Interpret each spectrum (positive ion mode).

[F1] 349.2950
179.1433,100(C12H19O+) 89.0596,80 80.9481,45 195.1223,34(C8H19O5+)
123.0807,22(C8H11O+) 71.0860,20(C5H11+) 227.1994,20 133.0859,19
57.0704,18(C4H9+) 81.0700,16(C6H9+) 145.1015,15(C11H13+) 83.0856,12(C6H11+)
109.1012,11(C8H13+) 109.0649,11(C7H9O+) 122.8764,9 70.9474,9
107.0850,9(C8H11+) 77.8809,9 70.8955,8
ID: Ion C19H41O5+, likely [M+H]+ of C19H40O5; structure open. Likely class: Organooxygen compounds. Confidence 0.93. Eluted at 282 s.
Possible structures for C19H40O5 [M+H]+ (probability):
  2-[2-[2-(2-undecoxyethoxy)ethoxy]ethoxy]ethanol, CCCCCCCCCCCOCCOCCOCCOCCO (0.34)
  other (0.66)

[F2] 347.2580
347.2581,100(precursor) 135.0803,11(C9H11O+) 177.1277,10(C12H17O+) 159.1163,8(C12H15+)
81.0701,7(C6H9+) 329.2462,6(C22H33O2+ (H2O lost)) 80.9479,6 145.1013,6(C11H13+)
119.0855,6(C9H11+) 121.1011,5(C9H13+) 133.1013,5(C10H13+) 205.1588,5(C14H21O+)
107.0855,4(C8H11+) 69.0702,4(C5H9+) 105.0699,4(C8H9+) 67.0546,4(C5H7+)
83.0854,4(C6H11+) 149.1326,2(C11H17+) 95.0854,2(C7H11+) 93.0698,2(C7H9+)
171.1159,2 131.0853,1(C10H11+)
ID: Ion C22H35O3+, likely [M+H]+ of C22H34O3; structure open. Confidence 0.75. Eluted at 282 s.
Possible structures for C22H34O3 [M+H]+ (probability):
  CCCC=Cc1oc(C=CCCCCCCCCC(=O)O)c(C)c1C (in silico) (0.17)
  other (0.83)

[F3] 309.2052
137.0597,100(C8H9O2+) 277.1797,60(C17H25O3+ (CH4O lost)) 80.9480,42 295.1895,19(C17H27O4+ (CH2 lost))
231.1744,17(C16H23O+ (C2H6O3 lost)) 111.0442,15(C6H7O2+) 82.9451,13 249.1844,12(C16H25O2+ (C2H4O2 lost))
81.0700,5(C6H9+) 147.1170,5(C11H15+) 203.1794,4(C15H23+) 161.0957,4
278.1823,4 137.1327,4 95.0858,3 165.0916,3
179.1055,3 107.0861,3 135.1179,3 139.8722,2
157.9073,2 214.1919,2
ID: Ion formula C18H29O4+; adduct and structure open. Confidence 0.94. Eluted at 283 s.
Possible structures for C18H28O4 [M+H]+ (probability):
  5-O-Methylembelin, CCCCCCCCCCCC1=C(O)C(=O)C=C(OC)C1=O (0.10)
  other (0.90)

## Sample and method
Source given for the study: environmental samples
Instrument: Q Exactive
Preparation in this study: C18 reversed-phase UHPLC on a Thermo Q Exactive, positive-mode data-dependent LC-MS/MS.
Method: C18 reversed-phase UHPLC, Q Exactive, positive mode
Project: EMP 500 Metabolomics
